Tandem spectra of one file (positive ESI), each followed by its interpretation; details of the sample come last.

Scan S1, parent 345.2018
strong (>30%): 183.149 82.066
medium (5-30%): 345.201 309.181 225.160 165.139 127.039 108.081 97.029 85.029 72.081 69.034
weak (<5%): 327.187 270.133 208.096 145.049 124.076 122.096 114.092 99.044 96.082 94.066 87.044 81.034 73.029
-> Ion C16H29N2O6+, likely [M+H]+ of C16H28N2O6; structure open. Confidence 0.77. Retention 75 s.
Peak formulas, by exact mass: 69.034 C4H5O+ | 72.081 C4H10N+ | 82.066 C5H8N+ | 85.029 C4H5O2+ | 97.029 C5H5O2+ | 108.081 C7H10N+ | 114.092 C6H12NO+ | 122.096 C8H12N+ | 124.076 C7H10NO+ | 127.039 C6H7O3+ | 145.049 C6H9O4+ | 165.139 C10H17N2+ | 183.149 C10H19N2O+ | 225.160 C12H21N2O2+ | 309.181 C16H25N2O4+ | 345.201 precursor

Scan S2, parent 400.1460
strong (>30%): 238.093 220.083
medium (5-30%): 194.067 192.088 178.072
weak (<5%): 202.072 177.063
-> Ion C15H22N5O8+, likely [M+H]+ of C15H21N5O8; structure open. Confidence 0.99. Retention 69 s.
Structure candidates for C15H21N5O8 [M+H]+, most likely first: biopterin-a-glucoside, CC(OC1OC(CO)C(O)C(O)C1O)C(O)c1cnc2nc(N)[nH]c(=O)c2n1, p=13% | not listed, p=87%
Peak formulas, by exact mass: 220.083 C9H10N5O2+

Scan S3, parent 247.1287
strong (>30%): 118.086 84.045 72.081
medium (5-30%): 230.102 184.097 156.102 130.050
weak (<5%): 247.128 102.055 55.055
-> The ion is C10H19N2O5+. Confidence 1.00. Retention 79 s.
Peak formulas, by exact mass: 72.081 C4H10N+ | 84.045 C4H6NO+ | 118.086 C5H12NO2+ | 130.050 C5H8NO3+ | 156.102 C8H14NO2+ | 184.097 C9H14NO3+ | 230.102 C10H16NO5+ | 247.128 precursor

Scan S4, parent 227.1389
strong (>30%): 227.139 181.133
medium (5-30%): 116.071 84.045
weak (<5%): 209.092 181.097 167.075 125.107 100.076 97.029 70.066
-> Ion C11H19N2O3+, likely [M+H]+ of C11H18N2O3; structure open. Confidence 0.94. Retention 70 s.
Structure candidates for C11H18N2O3 [M+H]+, most likely first: 1-(piperidine-2-carbonyl)pyrrolidine-2-carboxylic acid, O=C(O)C1CCCN1C(=O)C1CCCCN1, p=14% | not listed, p=86%
Peak formulas, by exact mass: 70.066 C4H8N+ | 84.045 C4H6NO+ | 116.071 C5H10NO2+ | 125.107 C7H13N2+ | 181.097 C9H13N2O2+ | 181.133 C10H17N2O+ | 227.139 precursor

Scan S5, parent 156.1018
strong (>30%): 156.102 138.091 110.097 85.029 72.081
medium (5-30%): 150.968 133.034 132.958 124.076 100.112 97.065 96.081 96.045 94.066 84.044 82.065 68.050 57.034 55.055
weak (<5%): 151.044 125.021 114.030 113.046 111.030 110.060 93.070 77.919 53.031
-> The ion is C8H14NO2+. Confidence 0.99. Retention 86 s.
Peak formulas, by exact mass: 55.055 C4H7+ | 57.034 C3H5O+ | 68.050 C4H6N+ | 72.081 C4H10N+ | 82.065 C5H8N+ | 84.044 C4H6NO+ | 85.029 C4H5O2+ | 93.070 C7H9+ | 94.066 C6H8N+ | 96.045 C5H6NO+ | 96.081 C6H10N+ | 97.065 C6H9O+ | 100.112 C6H14N+ | 110.060 C6H8NO+ | 110.097 C7H12N+ | 124.076 C7H10NO+ | 138.091 C8H12NO+ | 156.102 precursor

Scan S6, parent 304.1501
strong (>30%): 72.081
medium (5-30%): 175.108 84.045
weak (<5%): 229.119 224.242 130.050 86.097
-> Ion C12H22N3O6+, likely [M+H]+ of C12H21N3O6; structure open. Confidence 0.99. Retention 80 s.
Structure candidates for C12H21N3O6 [M+H]+, most likely first: gamma-Glu-Val-Gly, CC(C)C(NC(=O)CCC(N)C(=O)O)C(=O)NCC(=O)O, p=19% | not listed, p=81%
Peak formulas, by exact mass: 72.081 C4H10N+ | 84.045 C4H6NO+ | 130.050 C5H8NO3+ | 175.108 C7H15N2O3+

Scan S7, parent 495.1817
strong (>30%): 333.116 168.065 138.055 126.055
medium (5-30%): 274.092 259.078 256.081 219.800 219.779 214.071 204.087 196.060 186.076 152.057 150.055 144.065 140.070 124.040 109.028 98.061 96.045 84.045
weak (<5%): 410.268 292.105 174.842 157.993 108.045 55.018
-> The ion is C19H31N2O13+. Confidence 0.99. Retention 72 s.
Peak formulas, by exact mass: 55.018 C3H3O+ | 84.045 C4H6NO+ | 96.045 C5H6NO+ | 98.061 C5H8NO+ | 109.028 C6H5O2+ | 124.040 C6H6NO2+ | 126.055 C6H8NO2+ | 138.055 C7H8NO2+ | 140.070 C7H10NO2+ | 144.065 C6H10NO3+ | 150.055 C8H8NO2+ | 157.993 CH4NO8+ | 168.065 C8H10NO3+ | 186.076 C8H12NO4+ | 196.060 C9H10NO4+ | 204.087 C8H14NO5+ | 214.071 C9H12NO5+ | 259.078 C6H15N2O9+ | 274.092 C11H16NO7+ | 333.116 C9H21N2O11+

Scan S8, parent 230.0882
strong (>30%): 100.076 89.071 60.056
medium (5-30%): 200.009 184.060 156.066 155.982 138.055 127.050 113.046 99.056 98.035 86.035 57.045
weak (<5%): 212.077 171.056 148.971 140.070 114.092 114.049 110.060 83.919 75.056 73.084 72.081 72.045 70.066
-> Best ion formula, uncertain: C7H12N5O4+. This ion alone may not settle the call. Confidence 0.89. Retention 73 s.
Peak formulas, by exact mass: 57.045 C2H5N2+ | 70.066 C4H8N+ | 72.081 C4H10N+ | 89.071 C3H9N2O+ | 98.035 C3H4N3O+ | 99.056 C4H7N2O+ | 100.076 C5H10NO+ | 127.050 C5H7N2O2+ | 138.055 C5H6N4O+• | 184.060 C6H8N4O3+•

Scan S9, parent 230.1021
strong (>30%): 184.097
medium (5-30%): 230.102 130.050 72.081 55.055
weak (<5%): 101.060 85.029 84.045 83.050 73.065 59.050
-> The ion is C10H16NO5+. Confidence 1.00. Retention 82 s.
Peak formulas, by exact mass: 55.055 C4H7+ | 72.081 C4H10N+ | 130.050 C5H8NO3+ | 184.097 C9H14NO3+ | 230.102 precursor

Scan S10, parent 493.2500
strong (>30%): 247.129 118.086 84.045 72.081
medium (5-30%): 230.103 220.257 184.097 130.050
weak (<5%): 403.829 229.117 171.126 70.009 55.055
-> The ion is C20H37N4O10+. Confidence 0.98. Retention 82 s.
Peak formulas, by exact mass: 72.081 C4H10N+ | 84.045 C4H6NO+ | 118.086 C5H12NO2+ | 130.050 C5H8NO3+ | 184.097 C9H14NO3+ | 230.103 C10H16NO5+ | 247.129 C10H19N2O5+

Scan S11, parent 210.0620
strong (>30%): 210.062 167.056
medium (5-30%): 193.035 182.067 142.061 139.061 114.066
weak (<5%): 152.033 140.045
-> Ion C7H8N5O3+, likely [M+H]+ of C7H7N5O3; structure open. Class: Pteridines and derivatives. Confidence 0.98. Retention 85 s.
Peak formulas, by exact mass: 114.066 C4H8N3O+ | 139.061 C5H7N4O+ | 142.061 C5H8N3O2+ | 167.056 C6H7N4O2+ | 182.067 C6H8N5O2+ | 193.035 C7H5N4O3+ | 210.062 precursor

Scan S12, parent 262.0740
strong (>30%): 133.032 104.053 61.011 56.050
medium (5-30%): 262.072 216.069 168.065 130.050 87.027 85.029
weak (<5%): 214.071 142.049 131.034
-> The ion is C10H16NO5S+. Class: Carboxylic acids and derivatives. Confidence 0.99. Retention 88 s.
Structure candidates for C10H15NO5S [M+H]+, most likely first: CSCCC(NC(=O)C1CCC(=O)O1)C(=O)O (in silico), p=5% | CSCCC(NC(=O)C1=COCCO1)C(=O)O, p=5% | CSCCC(NC(=O)CCC(=O)C=O)C(=O)O (in silico), p=4% | not listed, p=86%
Peak formulas, by exact mass: 56.050 C3H6N+ | 61.011 C2H5S+ | 85.029 C4H5O2+ | 87.027 C4H7S+ | 104.053 C4H10NS+ | 130.050 C5H8NO3+ | 133.032 C5H9O2S+ | 168.065 C8H10NO3+ | 216.069 C9H14NO3S+ | 262.072 precursor

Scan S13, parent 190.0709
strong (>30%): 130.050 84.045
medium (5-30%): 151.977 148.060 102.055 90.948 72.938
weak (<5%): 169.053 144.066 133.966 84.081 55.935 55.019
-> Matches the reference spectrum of N-acetyl-dl-glutamic acid. Formula C7H11NO5, ion [M+H]+, structure CC(=O)NC(CCC(=O)O)C(=O)O. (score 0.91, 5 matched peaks). Retention 74 s.
Peak formulas, by exact mass: 84.045 C4H6NO+ | 102.055 C4H8NO2+ | 130.050 C5H8NO3+ (*CC(NC(C)=O)C(=O)O) | 144.066 C6H10NO3+ | 148.060 C5H10NO4+

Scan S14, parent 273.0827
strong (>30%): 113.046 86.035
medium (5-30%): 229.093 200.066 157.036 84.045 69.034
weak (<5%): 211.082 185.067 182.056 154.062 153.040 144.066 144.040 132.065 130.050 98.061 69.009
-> Ion C9H13N4O6+, likely [M+H]+ of C9H12N4O6; structure open. Confidence 0.99. Retention 71 s.
Peak formulas, by exact mass: 69.034 C4H5O+ | 84.045 C4H6NO+ | 157.036 C4H5N4O3+ | 200.066 C7H10N3O4+ | 229.093 C8H13N4O4+

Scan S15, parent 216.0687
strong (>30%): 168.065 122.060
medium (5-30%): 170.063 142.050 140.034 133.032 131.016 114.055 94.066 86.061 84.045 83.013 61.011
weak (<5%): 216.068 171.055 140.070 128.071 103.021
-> The ion is C9H14NO3S+. Class: Carboxylic acids and derivatives. Confidence 1.00. Retention 89 s.
Peak formulas, by exact mass: 61.011 C2H5S+ | 83.013 C4H3O2+ | 84.045 C4H6NO+ | 86.061 C4H8NO+ | 94.066 C6H8N+ | 114.055 C5H8NO2+ | 122.060 C7H8NO+ | 131.016 C5H7O2S+ | 133.032 C5H9O2S+ | 140.034 C6H6NO3+ | 142.050 C6H8NO3+ | 168.065 C8H10NO3+ | 170.063 C8H12NOS+ | 216.068 precursor

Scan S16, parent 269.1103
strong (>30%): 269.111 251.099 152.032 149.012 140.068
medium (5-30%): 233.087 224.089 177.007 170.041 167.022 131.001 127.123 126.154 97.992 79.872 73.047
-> Ion C10H18N2NaO5+, likely [M+Na]+ of C10H18N2O5; structure open. Confidence 0.95. Retention 88 s.
Structure candidates for C10H18N2O5 [M+Na]+, most likely first: gamma-glutamylvaline, CC(C)C(NC(=O)CCC(N)C(=O)O)C(=O)O, p=14% | not listed, p=86%
Peak formulas, by exact mass: 127.123 C7H15N2+ | 140.068 C5H11NNaO2+ | 152.032 C5H7NNaO3+ | 224.089 C9H15NNaO4+ | 269.111 precursor

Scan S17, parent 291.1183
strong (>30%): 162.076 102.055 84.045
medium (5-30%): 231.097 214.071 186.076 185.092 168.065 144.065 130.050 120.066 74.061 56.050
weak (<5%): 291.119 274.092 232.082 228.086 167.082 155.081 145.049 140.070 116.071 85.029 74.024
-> Ion C11H19N2O7+, likely [M+H]+ of C11H18N2O7; structure open. Class: Carboxylic acids and derivatives. Confidence 1.00. Retention 72 s.
Structure candidates for C11H18N2O7 [M+H]+, most likely first: CC(=O)OCCC(NC(=O)CCC(N)C(=O)O)C(=O)O (in silico), p=12% | not listed, p=88%
Peak formulas, by exact mass: 56.050 C3H6N+ | 74.024 C2H4NO2+ | 74.061 C3H8NO+ | 84.045 C4H6NO+ | 102.055 C4H8NO2+ | 120.066 C4H10NO3+ | 130.050 C5H8NO3+ | 140.070 C7H10NO2+ | 144.065 C6H10NO3+ | 162.076 C6H12NO4+ | 168.065 C8H10NO3+ | 185.092 C8H13N2O3+ | 186.076 C8H12NO4+ | 214.071 C9H12NO5+ | 231.097 C9H15N2O5+ | 274.092 C11H16NO7+ | 291.119 precursor

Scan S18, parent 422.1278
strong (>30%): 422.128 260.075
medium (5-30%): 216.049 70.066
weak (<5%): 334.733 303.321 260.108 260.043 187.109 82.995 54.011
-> Ion C15H21N5NaO8+, likely [M+Na]+ of C15H21N5O8; structure open. This ion alone may not settle the call. Confidence 0.92. Retention 72 s.
Peak formulas, by exact mass: 70.066 C4H8N+ | 187.109 C8H15N2O3+ | 422.128 precursor

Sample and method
Species: Synechococcus elongatus
Mass spectrometer: Q Exactive HF
Preparation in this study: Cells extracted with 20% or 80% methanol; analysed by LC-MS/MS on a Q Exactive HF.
Strain: PCC 7942
Genotype: wild type
Extract: 80% methanol
Study: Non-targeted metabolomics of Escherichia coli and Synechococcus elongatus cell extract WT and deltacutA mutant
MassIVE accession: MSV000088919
